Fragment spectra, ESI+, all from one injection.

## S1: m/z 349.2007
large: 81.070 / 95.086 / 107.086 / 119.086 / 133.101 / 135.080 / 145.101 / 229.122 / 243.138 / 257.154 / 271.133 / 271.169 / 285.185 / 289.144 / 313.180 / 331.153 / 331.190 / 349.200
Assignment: Ion C20H29O5+, likely [M+H]+ of C20H28O5; structure open. tR 465 s.
Peak assignments: 349.200 = C20H29O5+ precursor; 331.190 = C20H27O4+ (loss of H2O); 313.180 = C20H25O3+ (loss of 2 H2O); 289.144 = C17H21O4+ (loss of C3H8O); 285.185 = C19H25O2+ (loss of CH2O2 + H2O); 271.169 = C18H23O2+ (loss of C2H6O3); 271.133 = C17H19O3+ (loss of C3H10O2); 257.154 = C17H21O2+ (loss of C3H8O3); 243.138 = C16H19O2+; 229.122 = C15H17O2+; 145.101 = C11H13+; 135.080 = C9H11O+; 119.086 = C9H11+; 107.086 = C8H11+; 95.086 = C7H11+; 81.070 = C6H9+

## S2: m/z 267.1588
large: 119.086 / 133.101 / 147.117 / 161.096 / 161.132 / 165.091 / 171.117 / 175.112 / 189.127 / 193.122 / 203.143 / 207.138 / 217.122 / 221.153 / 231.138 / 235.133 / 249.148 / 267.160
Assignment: Level 3: related to the [M+H]+ ion of parthenolide, C=C1C(=O)OC2C1CCC(C)=CCCC1(C)OC21, with +H2O (+18.0106 Da). That gives C15H23O4+. Treat the relationship as a lead only. tR 468 s.
Peak assignments: 267.160 = C15H23O4+ precursor; 249.148 = C15H21O3+ (loss of H2O); 231.138 = C15H19O2+ (loss of 2 H2O); 221.153 = C14H21O2+ (loss of CH2O2); 207.138 = C13H19O2+ (loss of C2H4O2); 203.143 = C14H19O+ (loss of CH2O2 + H2O); 193.122 = C12H17O2+ (loss of C3H6O2); 189.127 = C13H17O+ (loss of C2H6O3); 175.112 = C12H15O+ (loss of C3H8O3); 171.117 = C13H15+ (loss of C2H8O4); 165.091 = C10H13O2+; 161.132 = C12H17+; 161.096 = C11H13O+; 147.117 = C11H15+; 119.086 = C9H11+

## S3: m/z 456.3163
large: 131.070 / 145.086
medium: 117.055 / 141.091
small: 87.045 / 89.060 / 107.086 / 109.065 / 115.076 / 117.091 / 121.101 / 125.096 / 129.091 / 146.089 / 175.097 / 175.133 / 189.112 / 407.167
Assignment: Ion C21H46NO9+, likely [M+NH4]+ of C21H42O9; structure open. tR 469 s.
Peak assignments: 145.086 = C7H13O3+; 141.091 = C8H13O2+; 131.070 = C6H11O3+; 117.055 = C5H9O3+

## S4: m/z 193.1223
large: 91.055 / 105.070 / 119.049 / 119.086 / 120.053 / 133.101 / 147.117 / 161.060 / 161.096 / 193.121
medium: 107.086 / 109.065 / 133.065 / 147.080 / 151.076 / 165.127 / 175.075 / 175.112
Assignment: Ion formula C12H17O2+; adduct and structure open. May be an in-source fragment of S2. tR 471 s.
Peak assignments: 193.121 = C12H17O2+ precursor; 175.112 = C12H15O+ (loss of H2O); 165.127 = C11H17O+ (loss of CO); 161.096 = C11H13O+ (loss of CH4O); 151.076 = C9H11O2+ (loss of C3H6); 147.117 = C11H15+ (loss of CH2O2); 147.080 = C10H11O+ (loss of C2H6O); 133.065 = C9H9O+ (loss of C3H8O); 119.086 = C9H11+ (loss of C3H6O2); 119.049 = C8H7O+ (loss of C4H10O); 109.065 = C7H9O+ (loss of C5H8O); 107.086 = C8H11+ (loss of C4H6O2); 105.070 = C8H9+ (loss of C4H8O2); 91.055 = C7H7+

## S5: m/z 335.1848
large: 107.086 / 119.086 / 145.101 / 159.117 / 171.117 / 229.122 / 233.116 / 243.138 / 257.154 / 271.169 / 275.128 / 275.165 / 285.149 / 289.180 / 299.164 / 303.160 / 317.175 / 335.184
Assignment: Ion formula C19H27O5+; adduct and structure open. tR 476 s.
Peak assignments: 335.184 = C19H27O5+ precursor; 317.175 = C19H25O4+ (loss of H2O); 303.160 = C18H23O4+ (loss of CH4O); 299.164 = C19H23O3+ (loss of 2 H2O); 289.180 = C18H25O3+ (loss of CH2O2); 285.149 = C18H21O3+ (loss of CH6O2); 275.165 = C17H23O3+ (loss of C2H4O2); 275.128 = C16H19O4+ (loss of C3H8O); 271.169 = C18H23O2+ (loss of CH2O2 + H2O); 257.154 = C17H21O2+ (loss of C2H6O3); 243.138 = C16H19O2+ (loss of C3H8O3); 233.116 = C14H17O3+; 229.122 = C15H17O2+; 171.117 = C13H15+; 159.117 = C12H15+; 145.101 = C11H13+; 119.086 = C9H11+; 107.086 = C8H11+

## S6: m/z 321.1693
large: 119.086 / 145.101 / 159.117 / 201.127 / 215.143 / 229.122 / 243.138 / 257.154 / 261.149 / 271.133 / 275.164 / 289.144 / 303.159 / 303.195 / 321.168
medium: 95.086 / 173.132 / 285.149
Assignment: Ion C18H25O5+, likely [M+H]+ of C18H24O5; structure open. tR 476 s.
Peak assignments: 321.168 = C18H25O5+ precursor; 303.159 = C18H23O4+ (loss of H2O); 289.144 = C17H21O4+ (loss of CH4O); 285.149 = C18H21O3+ (loss of 2 H2O); 275.164 = C17H23O3+ (loss of CH2O2); 271.133 = C17H19O3+ (loss of CH6O2); 261.149 = C16H21O3+ (loss of C2H4O2); 257.154 = C17H21O2+ (loss of CH2O2 + H2O); 243.138 = C16H19O2+ (loss of C2H6O3); 229.122 = C15H17O2+ (loss of C3H8O3); 215.143 = C15H19O+; 201.127 = C14H17O+; 173.132 = C13H17+; 159.117 = C12H15+; 145.101 = C11H13+; 119.086 = C9H11+; 95.086 = C7H11+

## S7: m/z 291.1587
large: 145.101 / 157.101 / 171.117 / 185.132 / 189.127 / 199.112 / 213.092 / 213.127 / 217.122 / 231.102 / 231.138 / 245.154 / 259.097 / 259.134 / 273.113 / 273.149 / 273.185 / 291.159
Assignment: Ion formula C17H23O4+; adduct and structure open. tR 479 s.
Peak assignments: 291.159 = C17H23O4+ precursor; 273.149 = C17H21O3+ (loss of H2O); 259.134 = C16H19O3+ (loss of CH4O); 245.154 = C16H21O2+ (loss of CH2O2); 231.138 = C15H19O2+ (loss of C2H4O2); 231.102 = C14H15O3+ (loss of C3H8O); 217.122 = C14H17O2+ (loss of C3H6O2); 213.127 = C15H17O+ (loss of C2H6O3); 213.092 = C14H13O2+ (loss of C3H10O2); 199.112 = C14H15O+ (loss of C3H8O3); 189.127 = C13H17O+; 185.132 = C14H17+; 171.117 = C13H15+; 157.101 = C12H13+; 145.101 = C11H13+

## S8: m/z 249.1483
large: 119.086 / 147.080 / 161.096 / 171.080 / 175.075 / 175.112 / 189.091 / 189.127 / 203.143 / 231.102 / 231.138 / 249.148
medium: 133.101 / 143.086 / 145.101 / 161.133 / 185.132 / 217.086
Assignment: Ion formula C15H21O3+; adduct and structure open. tR 483 s.
Peak assignments: 249.148 = C15H21O3+ precursor; 231.138 = C15H19O2+ (loss of H2O); 203.143 = C14H19O+ (loss of CH2O2); 189.127 = C13H17O+ (loss of C2H4O2); 189.091 = C12H13O2+ (loss of C3H8O); 185.132 = C14H17+ (loss of CH2O2 + H2O); 175.112 = C12H15O+ (loss of C3H6O2); 175.075 = C11H11O2+ (loss of C4H10O); 171.080 = C12H11O+ (loss of C3H10O2); 161.133 = C12H17+ (loss of C3H4O3); 161.096 = C11H13O+ (loss of C4H8O2); 147.080 = C10H11O+; 145.101 = C11H13+; 143.086 = C11H11+; 119.086 = C9H11+

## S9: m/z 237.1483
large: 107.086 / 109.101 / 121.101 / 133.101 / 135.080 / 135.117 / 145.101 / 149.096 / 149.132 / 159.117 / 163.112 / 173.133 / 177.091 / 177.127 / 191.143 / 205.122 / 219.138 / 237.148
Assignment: Ion formula C14H21O3+; adduct and structure open. tR 488 s.
Peak assignments: 237.148 = C14H21O3+ precursor; 219.138 = C14H19O2+ (loss of H2O); 205.122 = C13H17O2+ (loss of CH4O); 191.143 = C13H19O+ (loss of CH2O2); 177.127 = C12H17O+ (loss of C2H4O2); 177.091 = C11H13O2+ (loss of C3H8O); 173.133 = C13H17+ (loss of CH2O2 + H2O); 163.112 = C11H15O+ (loss of C3H6O2); 159.117 = C12H15+ (loss of C2H6O3); 149.132 = C11H17+ (loss of C3H4O3); 149.096 = C10H13O+ (loss of C4H8O2); 145.101 = C11H13+ (loss of C3H8O3); 135.117 = C10H15+; 135.080 = C9H11O+; 109.101 = C8H13+; 107.086 = C8H11+

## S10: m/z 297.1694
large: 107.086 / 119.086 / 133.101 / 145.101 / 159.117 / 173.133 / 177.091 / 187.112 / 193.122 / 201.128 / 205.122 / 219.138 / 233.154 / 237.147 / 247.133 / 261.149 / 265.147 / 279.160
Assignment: Ion C16H25O5+, likely [M+H]+ of C16H24O5; structure open. tR 489 s.
Peak assignments: 279.160 = C16H23O4+ (loss of H2O); 261.149 = C16H21O3+ (loss of 2 H2O); 247.133 = C15H19O3+ (loss of CH6O2); 233.154 = C15H21O2+ (loss of CH2O2 + H2O); 219.138 = C14H19O2+ (loss of C2H6O3); 205.122 = C13H17O2+ (loss of C3H8O3); 201.128 = C14H17O+ (loss of C2H8O4); 193.122 = C12H17O2+; 187.112 = C13H15O+; 177.091 = C11H13O2+; 173.133 = C13H17+; 159.117 = C12H15+; 145.101 = C11H13+; 119.086 = C9H11+; 107.086 = C8H11+

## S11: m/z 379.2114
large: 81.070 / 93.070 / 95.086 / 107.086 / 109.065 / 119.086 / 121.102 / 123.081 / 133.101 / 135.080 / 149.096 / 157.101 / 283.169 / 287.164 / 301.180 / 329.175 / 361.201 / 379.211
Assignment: Ion C21H31O6+, likely [M+H]+ of C21H30O6; structure open. tR 489 s.
Peak assignments: 379.211 = C21H31O6+ precursor; 361.201 = C21H29O5+ (loss of H2O); 329.175 = C20H25O4+ (loss of CH6O2); 301.180 = C19H25O3+ (loss of C2H6O3); 287.164 = C18H23O3+ (loss of C3H8O3); 283.169 = C19H23O2+ (loss of C2H8O4); 157.101 = C12H13+; 149.096 = C10H13O+; 135.080 = C9H11O+; 123.081 = C8H11O+; 119.086 = C9H11+; 109.065 = C7H9O+; 107.086 = C8H11+; 95.086 = C7H11+; 93.070 = C7H9+; 81.070 = C6H9+

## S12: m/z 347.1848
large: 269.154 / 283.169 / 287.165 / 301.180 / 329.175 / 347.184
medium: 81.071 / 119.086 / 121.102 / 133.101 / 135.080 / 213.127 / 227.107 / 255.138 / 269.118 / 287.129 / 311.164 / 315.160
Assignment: Ion formula C20H27O5+; adduct and structure open. tR 492 s.
Peak assignments: 347.184 = C20H27O5+ precursor; 329.175 = C20H25O4+ (loss of H2O); 311.164 = C20H23O3+ (loss of 2 H2O); 301.180 = C19H25O3+ (loss of CH2O2); 287.165 = C18H23O3+ (loss of C2H4O2); 283.169 = C19H23O2+ (loss of CH2O2 + H2O); 269.154 = C18H21O2+ (loss of C2H6O3); 269.118 = C17H17O3+ (loss of C3H10O2); 255.138 = C17H19O2+ (loss of C3H8O3); 227.107 = C15H15O2+; 213.127 = C15H17O+; 135.080 = C9H11O+; 119.086 = C9H11+; 81.071 = C6H9+

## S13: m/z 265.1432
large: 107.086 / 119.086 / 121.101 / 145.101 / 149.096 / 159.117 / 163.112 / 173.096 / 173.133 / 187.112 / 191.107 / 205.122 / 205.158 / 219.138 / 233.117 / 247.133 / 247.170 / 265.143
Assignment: Ion formula C15H21O4+; adduct and structure open. tR 493 s.
Peak assignments: 265.143 = C15H21O4+ precursor; 247.133 = C15H19O3+ (loss of H2O); 233.117 = C14H17O3+ (loss of CH4O); 219.138 = C14H19O2+ (loss of CH2O2); 205.122 = C13H17O2+ (loss of C2H4O2); 191.107 = C12H15O2+ (loss of C3H6O2); 187.112 = C13H15O+ (loss of C2H6O3); 173.133 = C13H17+ (loss of C2H4O4); 173.096 = C12H13O+ (loss of C3H8O3); 163.112 = C11H15O+; 159.117 = C12H15+; 149.096 = C10H13O+; 145.101 = C11H13+; 119.086 = C9H11+; 107.086 = C8H11+

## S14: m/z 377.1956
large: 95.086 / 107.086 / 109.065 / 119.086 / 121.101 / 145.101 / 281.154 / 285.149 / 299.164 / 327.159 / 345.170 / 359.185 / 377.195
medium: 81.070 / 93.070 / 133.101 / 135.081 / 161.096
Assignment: Ion C21H29O6+, likely [M+H]+ of C21H28O6; structure open. Likely class: Prenol lipids. tR 494 s.
Peak assignments: 377.195 = C21H29O6+ precursor; 359.185 = C21H27O5+ (loss of H2O); 345.170 = C20H25O5+ (loss of CH4O); 327.159 = C20H23O4+ (loss of CH6O2); 299.164 = C19H23O3+ (loss of C2H6O3); 285.149 = C18H21O3+ (loss of C3H8O3); 281.154 = C19H21O2+ (loss of C2H8O4); 161.096 = C11H13O+; 145.101 = C11H13+; 135.081 = C9H11O+; 119.086 = C9H11+; 109.065 = C7H9O+; 107.086 = C8H11+; 95.086 = C7H11+; 93.070 = C7H9+; 81.070 = C6H9+

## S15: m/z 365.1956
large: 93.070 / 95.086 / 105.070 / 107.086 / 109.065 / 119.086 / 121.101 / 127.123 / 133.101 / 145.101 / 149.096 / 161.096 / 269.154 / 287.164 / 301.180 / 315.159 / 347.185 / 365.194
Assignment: Ion formula C20H29O6+; adduct and structure open. tR 497 s.
Peak assignments: 365.194 = C20H29O6+ precursor; 347.185 = C20H27O5+ (loss of H2O); 315.159 = C19H23O4+ (loss of CH6O2); 301.180 = C19H25O3+ (loss of CH2O2 + H2O); 287.164 = C18H23O3+ (loss of C2H6O3); 269.154 = C18H21O2+ (loss of C2H8O4); 161.096 = C11H13O+; 149.096 = C10H13O+; 145.101 = C11H13+; 119.086 = C9H11+; 109.065 = C7H9O+; 107.086 = C8H11+; 105.070 = C8H9+; 95.086 = C7H11+; 93.070 = C7H9+

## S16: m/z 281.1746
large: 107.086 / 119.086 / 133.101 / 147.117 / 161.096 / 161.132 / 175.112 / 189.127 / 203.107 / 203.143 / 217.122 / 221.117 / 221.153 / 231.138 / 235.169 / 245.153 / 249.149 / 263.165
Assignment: Ion formula C16H25O4+; adduct and structure open. tR 500 s.
Peak assignments: 263.165 = C16H23O3+ (loss of H2O); 249.149 = C15H21O3+ (loss of CH4O); 245.153 = C16H21O2+ (loss of 2 H2O); 235.169 = C15H23O2+ (loss of CH2O2); 231.138 = C15H19O2+ (loss of CH6O2); 221.153 = C14H21O2+ (loss of C2H4O2); 221.117 = C13H17O3+ (loss of C3H8O); 217.122 = C14H17O2+ (loss of C2H8O2); 203.143 = C14H19O+ (loss of C2H6O3); 203.107 = C13H15O2+ (loss of C3H10O2); 189.127 = C13H17O+ (loss of C3H8O3); 175.112 = C12H15O+; 161.132 = C12H17+; 161.096 = C11H13O+; 147.117 = C11H15+; 119.086 = C9H11+; 107.086 = C8H11+

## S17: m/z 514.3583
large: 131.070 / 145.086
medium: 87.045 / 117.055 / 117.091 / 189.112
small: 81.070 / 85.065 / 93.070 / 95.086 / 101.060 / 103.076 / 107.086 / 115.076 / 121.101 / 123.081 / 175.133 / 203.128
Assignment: Ion C24H52NO10+, likely [M+NH4]+ of C24H48O10; structure open. tR 503 s.
Peak assignments: 189.112 = C9H17O4+; 145.086 = C7H13O3+; 131.070 = C6H11O3+; 117.091 = C6H13O2+; 117.055 = C5H9O3+; 87.045 = C4H7O2+

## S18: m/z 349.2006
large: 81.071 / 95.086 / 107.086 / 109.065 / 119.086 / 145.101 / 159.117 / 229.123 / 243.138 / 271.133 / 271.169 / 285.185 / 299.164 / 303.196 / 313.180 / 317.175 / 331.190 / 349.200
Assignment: Ion C20H29O5+, likely [M+H]+ of C20H28O5; structure open. tR 505 s.
Peak assignments: 349.200 = C20H29O5+ precursor; 331.190 = C20H27O4+ (loss of H2O); 317.175 = C19H25O4+ (loss of CH4O); 313.180 = C20H25O3+ (loss of 2 H2O); 303.196 = C19H27O3+ (loss of CH2O2); 299.164 = C19H23O3+ (loss of CH6O2); 285.185 = C19H25O2+ (loss of CH2O2 + H2O); 271.169 = C18H23O2+ (loss of C2H6O3); 271.133 = C17H19O3+ (loss of C3H10O2); 243.138 = C16H19O2+; 229.123 = C15H17O2+; 159.117 = C12H15+; 145.101 = C11H13+; 119.086 = C9H11+; 109.065 = C7H9O+; 107.086 = C8H11+; 95.086 = C7H11+; 81.071 = C6H9+

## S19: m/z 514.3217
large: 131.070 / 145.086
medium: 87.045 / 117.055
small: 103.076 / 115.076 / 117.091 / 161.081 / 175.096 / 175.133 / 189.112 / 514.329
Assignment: Ion C23H48NO11+, likely [M+NH4]+ of C23H44O11; structure open. tR 512 s.
Ranked candidates for C23H44O11 [M+NH4]+: C=COCCOCCOCCOCCOCCOCCOCCOCCOCCC(=O)OCC 0.17; C=CCOCCOCCOCCOCCOCCOCCOCCOCCOCCC(=O)OC 0.04; none of these 0.79
Peak assignments: 189.112 = C9H17O4+; 145.086 = C7H13O3+; 131.070 = C6H11O3+; 117.055 = C5H9O3+; 87.045 = C4H7O2+

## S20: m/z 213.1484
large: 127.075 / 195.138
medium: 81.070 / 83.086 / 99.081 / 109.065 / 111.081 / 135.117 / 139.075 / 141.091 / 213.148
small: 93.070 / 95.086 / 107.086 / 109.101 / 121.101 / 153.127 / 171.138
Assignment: Ion formula C12H21O3+; adduct and structure open. tR 513 s.
Peak assignments: 213.148 = C12H21O3+ precursor; 195.138 = C12H19O2+ (loss of H2O); 141.091 = C8H13O2+ (loss of C4H8O); 139.075 = C8H11O2+ (loss of C4H10O); 135.117 = C10H15+ (loss of C2H6O3); 127.075 = C7H11O2+ (loss of C5H10O); 111.081 = C7H11O+; 109.065 = C7H9O+; 107.086 = C8H11+; 99.081 = C6H11O+; 83.086 = C6H11+; 81.070 = C6H9+

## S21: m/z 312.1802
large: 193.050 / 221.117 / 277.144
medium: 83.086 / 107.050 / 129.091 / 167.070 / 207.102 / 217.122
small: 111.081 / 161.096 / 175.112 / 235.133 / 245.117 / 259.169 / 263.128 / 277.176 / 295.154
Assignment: Ion C16H26NO5+, likely [M+NH4]+ of C16H22O5; structure open. tR 513 s.
Peak assignments: 295.154 = C16H23O5+ (loss of NH3); 277.144 = C16H21O4+ (loss of H2O + NH3); 235.133 = C14H19O3+ (loss of C2H7NO2); 221.117 = C13H17O3+ (loss of C3H9NO2); 217.122 = C14H17O2+ (loss of C2H9NO3); 207.102 = C12H15O3+; 167.070 = C9H11O3+; 129.091 = C7H13O2+; 107.050 = C7H7O+; 83.086 = C6H11+

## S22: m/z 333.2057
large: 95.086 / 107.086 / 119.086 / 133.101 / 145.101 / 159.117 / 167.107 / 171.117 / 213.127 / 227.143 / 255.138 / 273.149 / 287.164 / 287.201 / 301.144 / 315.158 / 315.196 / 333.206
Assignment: Ion formula C20H29O4+; adduct and structure open. tR 518 s.
Peak assignments: 333.206 = C20H29O4+ precursor; 315.196 = C20H27O3+ (loss of H2O); 287.201 = C19H27O2+ (loss of CH2O2); 287.164 = C18H23O3+ (loss of C2H6O); 273.149 = C17H21O3+ (loss of C3H8O); 255.138 = C17H19O2+ (loss of C3H10O2); 227.143 = C16H19O+; 213.127 = C15H17O+; 171.117 = C13H15+; 167.107 = C10H15O2+; 159.117 = C12H15+; 145.101 = C11H13+; 119.086 = C9H11+; 107.086 = C8H11+; 95.086 = C7H11+

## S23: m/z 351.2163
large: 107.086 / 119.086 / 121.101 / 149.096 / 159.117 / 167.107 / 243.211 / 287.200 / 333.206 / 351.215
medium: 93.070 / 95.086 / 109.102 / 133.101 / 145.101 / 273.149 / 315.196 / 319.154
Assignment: Ion formula C20H31O5+; adduct and structure open. tR 519 s.
Peak assignments: 351.215 = C20H31O5+ precursor; 333.206 = C20H29O4+ (loss of H2O); 315.196 = C20H27O3+ (loss of 2 H2O); 287.200 = C19H27O2+ (loss of CH2O2 + H2O); 273.149 = C17H21O3+ (loss of C3H10O2); 243.211 = C18H27+; 167.107 = C10H15O2+; 159.117 = C12H15+; 149.096 = C10H13O+; 145.101 = C11H13+; 119.086 = C9H11+; 109.102 = C8H13+; 107.086 = C8H11+; 95.086 = C7H11+; 93.070 = C7H9+

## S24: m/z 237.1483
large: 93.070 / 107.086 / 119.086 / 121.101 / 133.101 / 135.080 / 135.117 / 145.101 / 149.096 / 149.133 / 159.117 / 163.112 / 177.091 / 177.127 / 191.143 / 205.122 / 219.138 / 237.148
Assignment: Ion C14H21O3+, likely [M+H]+ of C14H20O3; structure open. tR 519 s.
Peak assignments: 237.148 = C14H21O3+ precursor; 219.138 = C14H19O2+ (loss of H2O); 205.122 = C13H17O2+ (loss of CH4O); 191.143 = C13H19O+ (loss of CH2O2); 177.127 = C12H17O+ (loss of C2H4O2); 177.091 = C11H13O2+ (loss of C3H8O); 163.112 = C11H15O+ (loss of C3H6O2); 159.117 = C12H15+ (loss of C2H6O3); 149.133 = C11H17+ (loss of C3H4O3); 149.096 = C10H13O+ (loss of C4H8O2); 145.101 = C11H13+ (loss of C3H8O3); 135.117 = C10H15+; 135.080 = C9H11O+; 119.086 = C9H11+; 107.086 = C8H11+; 93.070 = C7H9+

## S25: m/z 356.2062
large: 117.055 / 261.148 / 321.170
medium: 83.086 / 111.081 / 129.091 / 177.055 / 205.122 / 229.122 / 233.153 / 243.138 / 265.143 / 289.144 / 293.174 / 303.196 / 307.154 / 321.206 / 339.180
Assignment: Ion C18H30NO6+, likely [M+NH4]+ of C18H26O6; structure open. tR 519 s.
Peak assignments: 339.180 = C18H27O6+ (loss of NH3); 321.170 = C18H25O5+ (loss of H2O + NH3); 307.154 = C17H23O5+ (loss of CH7NO); 293.174 = C17H25O4+ (loss of CH5NO2); 289.144 = C17H21O4+ (loss of CH9NO2); 265.143 = C15H21O4+ (loss of C3H9NO2); 261.148 = C16H21O3+ (loss of C2H9NO3); 243.138 = C16H19O2+; 233.153 = C15H21O2+; 229.122 = C15H17O2+; 205.122 = C13H17O2+; 177.055 = C10H9O3+; 129.091 = C7H13O2+; 117.055 = C5H9O3+; 111.081 = C7H11O+; 83.086 = C6H11+

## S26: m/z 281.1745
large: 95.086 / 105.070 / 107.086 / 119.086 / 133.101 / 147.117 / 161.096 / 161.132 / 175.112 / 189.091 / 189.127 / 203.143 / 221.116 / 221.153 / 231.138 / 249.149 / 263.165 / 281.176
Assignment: Ion formula C16H25O4+; adduct and structure open. tR 525 s.
Peak assignments: 281.176 = C16H25O4+ precursor; 263.165 = C16H23O3+ (loss of H2O); 249.149 = C15H21O3+ (loss of CH4O); 231.138 = C15H19O2+ (loss of CH6O2); 221.153 = C14H21O2+ (loss of C2H4O2); 203.143 = C14H19O+ (loss of C2H6O3); 189.127 = C13H17O+ (loss of C3H8O3); 175.112 = C12H15O+; 161.132 = C12H17+; 161.096 = C11H13O+; 147.117 = C11H15+; 119.086 = C9H11+; 107.086 = C8H11+; 105.070 = C8H9+; 95.086 = C7H11+

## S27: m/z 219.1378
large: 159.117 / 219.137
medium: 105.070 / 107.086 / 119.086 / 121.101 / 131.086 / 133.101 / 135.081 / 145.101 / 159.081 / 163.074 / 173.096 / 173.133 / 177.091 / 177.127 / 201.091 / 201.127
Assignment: Ion formula C14H19O2+; adduct and structure open. tR 525 s.
Peak assignments: 219.137 = C14H19O2+ precursor; 201.127 = C14H17O+ (loss of H2O); 177.127 = C12H17O+ (loss of C2H2O); 177.091 = C11H13O2+ (loss of C3H6); 173.133 = C13H17+ (loss of CH2O2); 173.096 = C12H13O+ (loss of C2H6O); 163.074 = C10H11O2+ (loss of C4H8); 159.117 = C12H15+ (loss of C2H4O2); 159.081 = C11H11O+ (loss of C3H8O); 145.101 = C11H13+ (loss of C3H6O2); 135.081 = C9H11O+ (loss of C5H8O); 131.086 = C10H11+ (loss of C4H8O2); 119.086 = C9H11+; 107.086 = C8H11+; 105.070 = C8H9+

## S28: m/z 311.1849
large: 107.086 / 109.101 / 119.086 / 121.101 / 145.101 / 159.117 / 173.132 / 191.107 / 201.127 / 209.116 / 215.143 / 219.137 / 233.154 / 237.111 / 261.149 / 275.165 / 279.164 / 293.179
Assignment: Ion formula C17H27O5+; adduct and structure open. tR 530 s.
Peak assignments: 275.165 = C17H23O3+ (loss of 2 H2O); 261.149 = C16H21O3+ (loss of CH6O2); 233.154 = C15H21O2+ (loss of C2H6O3); 219.137 = C14H19O2+ (loss of C3H8O3); 215.143 = C15H19O+ (loss of C2H8O4); 209.116 = C12H17O3+; 201.127 = C14H17O+; 191.107 = C12H15O2+; 173.132 = C13H17+; 159.117 = C12H15+; 145.101 = C11H13+; 119.086 = C9H11+; 109.101 = C8H13+; 107.086 = C8H11+

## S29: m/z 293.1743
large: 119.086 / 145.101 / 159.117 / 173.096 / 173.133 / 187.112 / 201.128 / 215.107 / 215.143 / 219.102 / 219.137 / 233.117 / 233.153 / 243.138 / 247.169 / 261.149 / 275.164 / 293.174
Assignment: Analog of parthenolide (C=C1C(=O)OC2C1CCC(C)=CCCC1(C)OC21); mass difference +44.0262, +C2H4O. That gives C17H24O4 ([M+H]+). Treat the relationship as a lead only. tR 530 s.
Peak assignments: 293.174 = C17H25O4+ precursor; 275.164 = C17H23O3+ (loss of H2O); 247.169 = C16H23O2+ (loss of CH2O2); 233.153 = C15H21O2+ (loss of C2H4O2); 233.117 = C14H17O3+ (loss of C3H8O); 219.137 = C14H19O2+ (loss of C3H6O2); 219.102 = C13H15O3+ (loss of C4H10O); 215.143 = C15H19O+ (loss of C2H6O3); 215.107 = C14H15O2+ (loss of C3H10O2); 201.128 = C14H17O+ (loss of C3H8O3); 187.112 = C13H15O+; 173.096 = C12H13O+; 159.117 = C12H15+; 145.101 = C11H13+; 119.086 = C9H11+

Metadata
Source given for the study: environmental samples
Acquired on: Q Exactive
Preparation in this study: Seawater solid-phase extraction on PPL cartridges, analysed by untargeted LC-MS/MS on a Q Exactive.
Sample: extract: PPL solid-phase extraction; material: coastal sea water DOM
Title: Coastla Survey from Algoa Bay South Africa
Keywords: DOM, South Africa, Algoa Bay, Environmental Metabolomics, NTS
